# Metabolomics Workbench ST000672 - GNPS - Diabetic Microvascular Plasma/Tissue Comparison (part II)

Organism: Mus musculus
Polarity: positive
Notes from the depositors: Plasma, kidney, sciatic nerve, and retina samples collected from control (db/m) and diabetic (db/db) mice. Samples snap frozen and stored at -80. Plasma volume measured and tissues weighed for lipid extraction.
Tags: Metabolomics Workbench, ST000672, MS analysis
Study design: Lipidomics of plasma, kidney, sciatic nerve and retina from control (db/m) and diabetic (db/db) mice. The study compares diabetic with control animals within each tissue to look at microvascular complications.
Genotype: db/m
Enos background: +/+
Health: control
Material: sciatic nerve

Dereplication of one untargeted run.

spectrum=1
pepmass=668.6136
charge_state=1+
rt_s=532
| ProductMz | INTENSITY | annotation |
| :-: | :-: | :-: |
| 311.2560 | 21 |  |
| 313.2755 | 22 |  |
| 339.2902 | 424 | C21H39O3+ |
| 341.3027 | 33 |  |
| 367.3230 | 25 |  |
| 369.3372 | 461 | C23H45O3+ |
| 397.3728 | 27 |  |
| 633.5778 | 1000 | C41H77O4+ |
| 651.5903 | 61 | C41H79O5+ |
| 668.6152 | 362 | precursor |
Call: Level 3: DG 18:1_20:0 | C41H78O5 | [M+NH4]+.

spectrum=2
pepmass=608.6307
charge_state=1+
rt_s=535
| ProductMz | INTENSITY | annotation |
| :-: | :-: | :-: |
| 184.0695 | 11 |  |
| 268.2991 | 271 | C18H38N+ |
| 286.3089 | 40 | C18H40NO+ |
| 340.3564 | 108 | C22H46NO+ |
| 590.6202 | 317 | C40H80NO+ |
| 608.6307 | 1000 | precursor |
Call: Likely formula C40H81NO2 ([M+H]+, ion C40H82NO2+). Class: Fatty Acyls. Estimated probability 1.00.
Structure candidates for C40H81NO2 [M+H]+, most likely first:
- N-[(2S,3R)-3-hydroxyoctadecan-2-yl]docosanamide, CCCCCCCCCCCCCCCCCCCCCC(=O)NC(C)C(O)CCCCCCCCCCCCCCC 0.30
- CCCCCCCCCCCCCCCCCCCCCC(=O)NC(CO)CCCCCCCCCCCCCCCC (in silico) 0.05
- none of these 0.65

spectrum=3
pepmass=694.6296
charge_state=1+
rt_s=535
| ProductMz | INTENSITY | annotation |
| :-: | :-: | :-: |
| 311.2609 | 39 |  |
| 321.3176 | 29 |  |
| 339.2862 | 338 |  |
| 341.3029 | 72 | C21H41O3+ |
| 393.3319 | 63 |  |
| 395.3517 | 402 | C25H47O3+ |
| 397.3632 | 25 |  |
| 423.3846 | 46 | C27H51O3+ |
| 579.5280 | 89 |  |
| 659.5943 | 1000 | C43H79O4+ |
| 677.6012 | 90 |  |
| 694.6306 | 526 | precursor |
Call: [M+NH4]+ of DG 18:1_22:1, C43H80O5 (rule-based lipid annotation).

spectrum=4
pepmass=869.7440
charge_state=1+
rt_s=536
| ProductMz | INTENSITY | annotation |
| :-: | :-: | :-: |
| 184.0733 | 798 | C5H15NO4P+ |
| 504.3434 | 32 |  |
| 675.6299 | 41 |  |
| 689.6437 | 57 |  |
| 697.5956 | 87 |  |
| 711.6174 | 39 |  |
| 810.6006 | 45 |  |
| 821.6023 | 82 |  |
| 826.5684 | 43 |  |
| 844.6734 | 196 |  |
| 845.6641 | 45 |  |
| 858.6873 | 1000 |  |
| 859.6931 | 139 |  |
| 866.6434 | 238 |  |
Call: Level 3: SM 46:2;O2 | C51H101N2O6P | [M+H]+. Only the total of carbons and double bonds is known.

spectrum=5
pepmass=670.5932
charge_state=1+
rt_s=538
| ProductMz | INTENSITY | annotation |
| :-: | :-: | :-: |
| 369.2977 | 21 | C22H41O4+ |
| 383.3155 | 65 | C23H43O4+ |
| 397.3295 | 971 | C24H45O4+ |
| 411.3473 | 27 | C25H47O4+ |
| 537.4939 | 31 |  |
| 551.5011 | 565 | C35H67O4+ |
| 565.5150 | 61 |  |
| 670.5924 | 1000 | precursor |
Call: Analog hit: TG 39:0 | [M+NH4]+ | delta -28.0313 | -C2H4. 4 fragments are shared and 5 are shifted. Likely C40H76O6, observed as [M+NH4]+. Probably C2H4 fewer (chain two carbons shorter); the site is not known. Treat the relationship as a lead only.

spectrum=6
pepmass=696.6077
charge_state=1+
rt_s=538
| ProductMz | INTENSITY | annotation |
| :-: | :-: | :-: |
| 239.2339 | 11 |  |
| 265.2537 | 13 |  |
| 397.3307 | 308 | C24H45O4+ |
| 409.3311 | 109 | C25H45O4+ |
| 411.3445 | 21 | C25H47O4+ |
| 423.3456 | 404 | C26H47O4+ |
| 425.3638 | 25 | C26H49O4+ |
| 437.3593 | 47 |  |
| 549.4760 | 19 |  |
| 563.5009 | 74 | C36H67O4+ |
| 577.5157 | 460 | C37H69O4+ |
| 591.5359 | 89 | C38H71O4+ |
| 661.6077 | 11 |  |
| 696.6090 | 1000 | precursor |
Call: Lipid: TG 39:1 (C42H78O6, [M+NH4]+). Sum composition; the individual chains are not resolved.

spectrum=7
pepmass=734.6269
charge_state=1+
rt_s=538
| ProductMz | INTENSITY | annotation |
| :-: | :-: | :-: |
| 184.0731 | 49 |  |
| 263.2351 | 19 | C18H31O+ |
| 407.3151 | 71 | C25H43O4+ |
| 409.3272 | 15 |  |
| 435.3453 | 313 | C27H47O4+ |
| 437.3611 | 309 | C27H49O4+ |
| 461.3678 | 12 |  |
| 463.3788 | 18 | C29H51O4+ |
| 547.4675 | 20 |  |
| 573.4871 | 18 | C37H65O4+ |
| 601.5170 | 375 | C39H69O4+ |
| 629.5473 | 77 | C41H73O4+ |
| 717.6010 | 54 | C45H81O6+ |
| 734.6261 | 1000 | precursor |
Call: [M+NH4]+ of TG 42:3, C45H80O6 (rule-based lipid annotation). Sum composition; the individual chains are not resolved.

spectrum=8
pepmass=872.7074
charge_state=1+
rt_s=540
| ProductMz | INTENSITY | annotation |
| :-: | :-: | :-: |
| 86.0985 | 10 |  |
| 125.0002 | 28 | C2H6O4P+ |
| 166.0626 | 6 |  |
| 184.0729 | 248 | C5H15NO4P+ |
| 184.8576 | 14 |  |
| 184.9628 | 12 |  |
| 185.0663 | 10 |  |
| 185.1683 | 11 |  |
| 504.3429 | 9 |  |
| 590.4518 | 7 |  |
| 608.4625 | 23 | C32H67NO7P+ |
| 689.6390 | 9 |  |
| 869.9211 | 80 |  |
| 872.7034 | 1000 | precursor |
Call: Level 3: PC 42:1 | C50H98NO8P | [M+H]+. Only the total of carbons and double bonds is known.

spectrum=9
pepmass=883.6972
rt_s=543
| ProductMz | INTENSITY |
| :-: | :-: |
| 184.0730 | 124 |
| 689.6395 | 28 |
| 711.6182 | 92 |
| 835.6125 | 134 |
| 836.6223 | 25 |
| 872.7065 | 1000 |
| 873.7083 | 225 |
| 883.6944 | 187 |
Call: Not annotated.

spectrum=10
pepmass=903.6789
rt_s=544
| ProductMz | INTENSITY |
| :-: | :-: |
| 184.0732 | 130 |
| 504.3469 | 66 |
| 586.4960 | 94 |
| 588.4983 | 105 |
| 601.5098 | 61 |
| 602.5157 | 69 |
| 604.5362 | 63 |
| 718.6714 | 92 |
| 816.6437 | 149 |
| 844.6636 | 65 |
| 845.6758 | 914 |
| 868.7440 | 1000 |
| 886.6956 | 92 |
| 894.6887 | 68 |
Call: Unassigned.

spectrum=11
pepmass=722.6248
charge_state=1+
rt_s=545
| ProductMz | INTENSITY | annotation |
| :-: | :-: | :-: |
| 409.3298 | 47 | C25H45O4+ |
| 421.3320 | 69 | C26H45O4+ |
| 423.3452 | 559 | C26H47O4+ |
| 425.3599 | 95 | C26H49O4+ |
| 435.3421 | 35 |  |
| 437.3600 | 19 |  |
| 449.3613 | 31 | C28H49O4+ |
| 549.4840 | 49 | C35H65O4+ |
| 575.4949 | 22 |  |
| 589.5141 | 54 |  |
| 603.5323 | 403 | C39H71O4+ |
| 607.5513 | 19 |  |
| 617.5506 | 56 | C40H73O4+ |
| 722.6265 | 1000 | precursor |
Call: Level 3: TG 41:2 | C44H80O6 | [M+NH4]+.

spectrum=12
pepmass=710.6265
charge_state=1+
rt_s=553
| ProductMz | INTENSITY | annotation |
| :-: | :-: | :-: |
| 265.2520 | 23 | C18H33O+ |
| 383.3147 | 19 |  |
| 409.3302 | 309 | C25H45O4+ |
| 411.3460 | 521 | C25H47O4+ |
| 437.3617 | 520 | C27H49O4+ |
| 439.3767 | 21 |  |
| 577.5170 | 568 | C37H69O4+ |
| 605.5478 | 319 | C39H73O4+ |
| 693.5982 | 18 |  |
| 710.6254 | 1000 | precursor |
Call: [M+NH4]+ of TG 40:1, C43H80O6 (rule-based lipid annotation).

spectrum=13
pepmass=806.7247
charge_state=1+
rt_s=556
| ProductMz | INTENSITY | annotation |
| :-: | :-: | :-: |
| 88.1136 | 52 |  |
| 184.0737 | 135 | C9H12O4+• |
| 313.2729 | 22 |  |
| 533.4088 | 42 |  |
| 547.4677 | 81 |  |
| 549.4843 | 233 | C35H65O4+ |
| 575.5002 | 1000 | C37H67O4+ |
| 577.5163 | 208 | C37H69O4+ |
| 578.4950 | 20 |  |
| 603.5281 | 173 |  |
| 633.5925 | 23 |  |
| 691.6461 | 295 |  |
| 789.6266 | 20 |  |
| 789.6598 | 55 |  |
Call: Ion formula C50H96NO6+; adduct and structure open. Class: Glycerolipids. Estimated probability 0.98.

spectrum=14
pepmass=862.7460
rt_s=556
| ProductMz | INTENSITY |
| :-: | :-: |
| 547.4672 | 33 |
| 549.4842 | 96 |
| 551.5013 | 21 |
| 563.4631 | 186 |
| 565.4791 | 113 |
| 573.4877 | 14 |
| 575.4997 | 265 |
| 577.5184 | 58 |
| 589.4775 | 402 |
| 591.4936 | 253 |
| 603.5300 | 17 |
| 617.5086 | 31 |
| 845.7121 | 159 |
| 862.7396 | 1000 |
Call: Not annotated.

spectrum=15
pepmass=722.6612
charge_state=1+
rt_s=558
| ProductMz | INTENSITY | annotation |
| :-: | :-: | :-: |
| 337.2775 | 37 |  |
| 339.2874 | 312 | C21H39O3+ |
| 423.3827 | 368 | C27H51O3+ |
| 425.3957 | 46 |  |
| 607.5591 | 32 |  |
| 687.6265 | 1000 | C45H83O4+ |
| 705.6404 | 86 | C45H85O5+ |
| 722.6625 | 456 | precursor |
Call: Level 3: DG 18:1_24:1 | C45H84O5 | [M+NH4]+. Double-bond positions are not determined.

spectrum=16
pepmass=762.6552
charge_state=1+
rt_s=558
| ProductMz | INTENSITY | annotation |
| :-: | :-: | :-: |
| 184.0728 | 47 |  |
| 463.3770 | 120 | C29H51O4+ |
| 465.3924 | 277 | C29H53O4+ |
| 467.4084 | 33 | C29H55O4+ |
| 489.3925 | 220 | C31H53O4+ |
| 491.4063 | 144 | C31H55O4+ |
| 517.4210 | 53 |  |
| 547.4718 | 104 | C35H63O4+ |
| 573.4846 | 86 | C37H65O4+ |
| 575.5017 | 256 | C37H67O4+ |
| 601.5151 | 111 | C39H69O4+ |
| 629.5434 | 38 |  |
| 745.6306 | 63 | C47H85O6+ |
| 762.6545 | 1000 | precursor |
Call: triacylglycerol; TG 44:3; C47H84O6; [M+NH4]+.

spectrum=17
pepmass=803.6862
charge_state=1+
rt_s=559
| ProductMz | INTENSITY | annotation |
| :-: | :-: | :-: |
| 59.0630 | 134 |  |
| 184.0723 | 203 | C9H12O4+• |
| 339.2927 | 53 |  |
| 340.2945 | 42 |  |
| 366.3719 | 97 | C24H48NO+ |
| 367.3724 | 94 |  |
| 413.2688 | 423 | C26H37O4+ |
| 575.4932 | 40 |  |
| 575.5116 | 33 |  |
| 576.5005 | 215 | C36H66NO4+ |
| 662.6132 | 765 |  |
| 688.6298 | 1000 |  |
| 786.5911 | 34 |  |
| 786.6290 | 205 |  |
Call: Ion formula C49H91N2O6+; adduct and structure open. Another ion of the same compound would help confirm this. Estimated probability 0.94.

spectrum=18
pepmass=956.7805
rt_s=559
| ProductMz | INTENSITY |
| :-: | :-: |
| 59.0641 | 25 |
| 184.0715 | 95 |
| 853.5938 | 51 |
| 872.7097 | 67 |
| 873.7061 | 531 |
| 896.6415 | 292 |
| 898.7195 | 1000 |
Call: No confident match or formula.

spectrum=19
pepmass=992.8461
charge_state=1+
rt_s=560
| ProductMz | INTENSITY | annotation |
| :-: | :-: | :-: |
| 264.2677 | 92 | C18H34N+ |
| 427.3050 | 32 |  |
| 530.5262 | 50 |  |
| 548.5378 | 185 | C36H70NO2+ |
| 566.5475 | 29 |  |
| 974.8327 | 1000 | C60H112NO8+ |
| 992.8445 | 561 | precursor |
Call: Likely formula C60H113NO9 ([M+H]+, ion C60H114NO9+). Class: Sphingolipids. Estimated probability 0.98.
Structure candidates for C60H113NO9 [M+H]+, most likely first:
- CCCCCCCCC=CCCCCCCCC(=O)OCC1OC(OCC(NC(=O)CCCCCCCCCCCCCCCCC)C(O)C=CCCCCCCCCCCCCC)C(O)C(O)C1O (in silico) 0.09
- CCCCCCC=CCCCCCCCCCC(=O)OC1C(OCC(NC(=O)CCCCCCCCCCCCCCCCC)C(O)C=CCCCCCCCCCCCCC)OC(CO)C(O)C1O (in silico) 0.06
- none of these 0.85

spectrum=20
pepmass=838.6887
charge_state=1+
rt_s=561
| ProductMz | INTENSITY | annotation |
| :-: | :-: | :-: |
| 519.4387 | 26 | C33H59O4+ |
| 541.4247 | 70 | C35H57O4+ |
| 543.4421 | 21 | C35H59O4+ |
| 545.4512 | 21 |  |
| 551.5004 | 63 | C35H67O4+ |
| 565.4808 | 146 | C35H65O5+ |
| 567.4388 | 75 | C37H59O4+ |
| 571.4744 | 33 | C37H63O4+ |
| 573.4855 | 153 | C37H65O4+ |
| 597.4846 | 26 | C39H65O4+ |
| 599.5037 | 50 | C39H67O4+ |
| 779.6012 | 25 |  |
| 821.6577 | 78 |  |
| 838.6876 | 1000 | precursor |
Call: Ion formula C53H92NO6+; adduct and structure open. Class: Glycerolipids. Estimated probability 0.99.

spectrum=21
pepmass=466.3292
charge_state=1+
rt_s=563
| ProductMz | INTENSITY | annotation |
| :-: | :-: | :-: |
| 294.3153 | 479 | C20H40N+ |
| 312.3255 | 206 | C20H42NO+ |
| 378.3721 | 14 |  |
| 392.2874 | 31 |  |
| 448.3135 | 226 |  |
| 466.3274 | 1000 | precursor |
Call: Likely formula C23H48NO6P ([M+H]+, ion C23H49NO6P+). Class: Glycerophospholipids. Estimated probability 0.98.

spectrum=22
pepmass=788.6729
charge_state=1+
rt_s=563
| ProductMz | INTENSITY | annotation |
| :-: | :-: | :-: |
| 184.0728 | 1000 |  |
| 489.3925 | 497 | C31H53O4+ |
| 491.4077 | 921 | C31H55O4+ |
| 493.4231 | 426 | C31H57O4+ |
| 517.4224 | 790 | C33H57O4+ |
| 543.4370 | 234 | C35H59O4+ |
| 545.4531 | 241 | C35H61O4+ |
| 547.4688 | 691 | C35H63O4+ |
| 571.4651 | 231 |  |
| 573.4858 | 815 | C37H65O4+ |
| 575.5009 | 279 | C37H67O4+ |
| 599.4991 | 309 |  |
| 601.5184 | 529 | C39H69O4+ |
| 771.6449 | 460 | C49H87O6+ |
Call: Lipid: TG 46:4 (C49H86O6, [M+NH4]+). Only the total of carbons and double bonds is known.

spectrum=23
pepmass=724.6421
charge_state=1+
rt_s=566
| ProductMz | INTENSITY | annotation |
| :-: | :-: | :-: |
| 313.2724 | 46 | C19H37O3+ |
| 339.2896 | 114 | C21H39O3+ |
| 409.3270 | 83 |  |
| 423.3480 | 135 | C26H47O4+ |
| 425.3604 | 182 | C26H49O4+ |
| 425.3951 | 81 |  |
| 451.3743 | 88 |  |
| 551.5088 | 116 |  |
| 591.5256 | 36 | C37H69NO4+• |
| 605.5450 | 150 |  |
| 619.5599 | 116 |  |
| 626.5241 | 33 |  |
| 689.6437 | 203 |  |
| 724.6400 | 1000 | precursor |
Call: [M+NH4]+ of TG 41:1, C44H82O6 (rule-based lipid annotation). Only the total of carbons and double bonds is known.

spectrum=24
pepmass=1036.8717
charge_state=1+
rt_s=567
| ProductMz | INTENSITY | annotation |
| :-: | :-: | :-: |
| 264.2688 | 50 | C18H34N+ |
| 562.5551 | 21 |  |
| 574.5551 | 153 | C38H72NO2+ |
| 576.5701 | 25 |  |
| 592.5656 | 122 | C38H74NO3+ |
| 620.5963 | 20 |  |
| 1018.8599 | 1000 | C62H116NO9+ |
| 1036.8678 | 279 | precursor |
Call: Likely formula C62H117NO10 ([M+H]+, ion C62H118NO10+). Class: Sphingolipids. Estimated probability 0.98.
Structure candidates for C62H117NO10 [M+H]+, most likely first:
- CCCCCCC=CCCCCCCCCCC(=O)OC1C(OCC(NC(=O)C(O)CCCCCCCCCCCCCCCCCC)C(O)C=CCCCCCCCCCCCCC)OC(CO)C(O)C1O 0.30
- CCCCCCC=CCCCCCCCCCC(=O)OC1C(OCC(NC(=O)C(O)CCCCCCCCCCCCCCCCCCCC)C(O)C=CCCCCCCCCCCC)OC(CO)C(O)C1O 0.05
- none of these 0.65

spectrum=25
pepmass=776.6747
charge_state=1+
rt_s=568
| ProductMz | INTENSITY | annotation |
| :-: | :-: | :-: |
| 339.2874 | 37 | C21H39O3+ |
| 477.3922 | 125 | C30H53O4+ |
| 479.4071 | 157 | C30H55O4+ |
| 503.4082 | 53 | C32H55O4+ |
| 505.4197 | 78 |  |
| 519.4384 | 52 | C33H59O4+ |
| 547.4713 | 56 | C35H63O4+ |
| 561.4878 | 50 | C36H65O4+ |
| 575.5033 | 102 | C37H67O4+ |
| 601.5145 | 121 |  |
| 603.5339 | 86 | C39H71O4+ |
| 661.6075 | 128 |  |
| 759.6452 | 43 | C48H87O6+ |
| 776.6712 | 1000 | precursor |
Call: [M+NH4]+ of TG 45:3, C48H86O6 (rule-based lipid annotation). Only the total of carbons and double bonds is known.

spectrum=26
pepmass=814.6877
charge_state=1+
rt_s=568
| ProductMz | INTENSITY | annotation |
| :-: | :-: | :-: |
| 184.0729 | 86 | C9H12O4+• |
| 517.4224 | 128 | C33H57O4+ |
| 519.4395 | 71 | C33H59O4+ |
| 521.4536 | 57 | C33H61O4+ |
| 543.4384 | 136 | C35H59O4+ |
| 547.4678 | 121 |  |
| 569.4561 | 59 | C37H61O4+ |
| 571.4656 | 47 |  |
| 573.4858 | 199 | C37H65O4+ |
| 575.4985 | 38 |  |
| 597.4814 | 33 |  |
| 599.5013 | 73 | C39H67O4+ |
| 797.6530 | 147 |  |
| 814.6838 | 1000 | precursor |
Call: Precursor ion composition C51H92NO6+; no structure assigned.

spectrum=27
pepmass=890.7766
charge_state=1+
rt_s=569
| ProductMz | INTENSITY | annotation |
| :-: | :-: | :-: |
| 575.5007 | 224 | C37H67O4+ |
| 577.5152 | 176 | C37H69O4+ |
| 591.4949 | 463 | C37H67O5+ |
| 593.5098 | 113 | C37H69O5+ |
| 595.4696 | 26 |  |
| 597.4854 | 36 |  |
| 603.5321 | 109 | C39H71O4+ |
| 617.5103 | 385 | C39H69O5+ |
| 619.5274 | 151 | C39H71O5+ |
| 855.7318 | 26 |  |
| 872.7034 | 31 |  |
| 873.7452 | 128 |  |
| 886.7168 | 31 |  |
| 890.7672 | 1000 |  |
Call: Level 4: C55H104NO7+.

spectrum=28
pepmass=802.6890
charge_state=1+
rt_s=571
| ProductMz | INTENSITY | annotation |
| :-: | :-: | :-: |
| 503.4069 | 45 | C32H55O4+ |
| 505.4237 | 144 | C32H57O4+ |
| 507.4363 | 61 |  |
| 531.4368 | 84 |  |
| 545.4556 | 43 | C35H61O4+ |
| 547.4667 | 110 |  |
| 559.4700 | 38 | C36H63O4+ |
| 573.4843 | 56 | C37H65O4+ |
| 587.4971 | 35 |  |
| 601.5178 | 54 | C39H69O4+ |
| 661.6074 | 72 |  |
| 687.6246 | 100 | C45H83O4+ |
| 785.6591 | 81 |  |
| 802.6863 | 1000 | precursor |
Call: [M+NH4]+ of TG 47:4, C50H88O6 (rule-based lipid annotation). Only the total of carbons and double bonds is known.

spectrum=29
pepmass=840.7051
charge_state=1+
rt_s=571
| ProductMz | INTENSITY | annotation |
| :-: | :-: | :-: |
| 543.4386 | 177 | C35H59O4+ |
| 545.4547 | 175 | C35H61O4+ |
| 547.4705 | 215 | C35H63O4+ |
| 551.5005 | 48 | C35H67O4+ |
| 569.4536 | 296 | C37H61O4+ |
| 571.4707 | 57 | C37H63O4+ |
| 573.4852 | 194 | C37H65O4+ |
| 575.5007 | 45 | C37H67O4+ |
| 595.4677 | 88 |  |
| 597.4856 | 76 | C39H65O4+ |
| 599.5009 | 102 | C39H67O4+ |
| 805.6627 | 35 |  |
| 823.6770 | 222 | C53H91O6+ |
| 840.7018 | 1000 | precursor |
Call: Lipid: TG 50:6 (C53H90O6, [M+NH4]+). Only the total of carbons and double bonds is known.

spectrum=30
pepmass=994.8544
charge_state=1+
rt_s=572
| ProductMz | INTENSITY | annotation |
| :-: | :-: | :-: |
| 264.2671 | 89 | C18H34N+ |
| 548.5411 | 44 | C36H70NO2+ |
| 558.5592 | 43 | C38H72NO+ |
| 576.5668 | 104 |  |
| 604.5960 | 22 |  |
| 976.8503 | 1000 | C60H114NO8+ |
| 994.8594 | 484 | precursor |
Call: Likely formula C60H115NO9 ([M+H]+, ion C60H116NO9+). Estimated probability 0.91.
Structure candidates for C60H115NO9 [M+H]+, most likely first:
- CCCCCCCCCCCCCC=CC(O)C(COC1OC(CO)C(O)C(O)C1OC(=O)CCCCCCCCCCCCCCC)NC(=O)CCCCCCCCCCCCCCCCCCC (in silico) 0.17
- CCCCCCCCCCCCCC=CC(O)C(COC1OC(COC(=O)CCCCCCCCCCCCCCC)C(O)C(O)C1O)NC(=O)CCCCCCCCCCCCCCCCCCC (in silico) 0.04
- none of these 0.79

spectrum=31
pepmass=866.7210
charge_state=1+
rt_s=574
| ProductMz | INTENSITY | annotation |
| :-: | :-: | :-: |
| 261.2206 | 23 | C18H29O+ |
| 551.4991 | 19 |  |
| 569.4536 | 194 | C37H61O4+ |
| 571.4691 | 339 | C37H63O4+ |
| 573.4841 | 142 | C37H65O4+ |
| 577.5151 | 108 | C37H69O4+ |
| 593.5106 | 45 | C37H69O5+ |
| 595.4686 | 266 | C39H63O4+ |
| 597.4856 | 74 | C39H65O4+ |
| 599.4993 | 80 | C39H67O4+ |
| 807.5859 | 17 |  |
| 831.6787 | 37 |  |
| 849.6932 | 243 | C55H93O6+ |
| 866.7162 | 1000 | precursor |
Call: Lipid: TG 52:7 (C55H92O6, [M+NH4]+). Sum composition; the individual chains are not resolved.

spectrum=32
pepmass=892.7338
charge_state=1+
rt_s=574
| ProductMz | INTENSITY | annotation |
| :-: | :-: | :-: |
| 575.4988 | 31 |  |
| 577.5134 | 88 |  |
| 592.4991 | 59 |  |
| 593.5069 | 95 |  |
| 595.4694 | 117 | C39H63O4+ |
| 597.4854 | 141 | C39H65O4+ |
| 599.5031 | 45 | C39H67O4+ |
| 603.5323 | 78 | C39H71O4+ |
| 605.5436 | 34 |  |
| 618.5169 | 35 |  |
| 619.5222 | 117 |  |
| 857.7476 | 45 |  |
| 875.7156 | 122 | C57H95O6+ |
| 892.7432 | 1000 | precursor |
Call: [M+NH4]+ of TG 54:8, C57H94O6 (rule-based lipid annotation). Only the total of carbons and double bonds is known.

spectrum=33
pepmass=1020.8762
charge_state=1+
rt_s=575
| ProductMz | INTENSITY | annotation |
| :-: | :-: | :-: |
| 264.2683 | 75 | C18H34N+ |
| 558.5590 | 55 |  |
| 576.5703 | 128 | C38H74NO2+ |
| 1002.8641 | 1000 | C62H116NO8+ |
| 1020.8741 | 370 | precursor |
Call: Likely formula C62H117NO9 ([M+H]+, ion C62H118NO9+). Class: Sphingolipids. Estimated probability 0.96.
Structure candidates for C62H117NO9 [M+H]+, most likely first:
- CCCCCCC=CCCCCCCCCCC(=O)OC1C(OCC(NC(=O)CCCCCCCCCCCCCCCCCCC)C(O)C=CCCCCCCCCCCCCC)OC(CO)C(O)C1O (in silico) 0.09
- CCCCCCCCC=CCCCCCCCC(=O)OCC1OC(OCC(NC(=O)CCCCCCCCCCCCCCCCCCC)C(O)C=CCCCCCCCCCCCCC)C(O)C(O)C1O (in silico) 0.05
- none of these 0.86
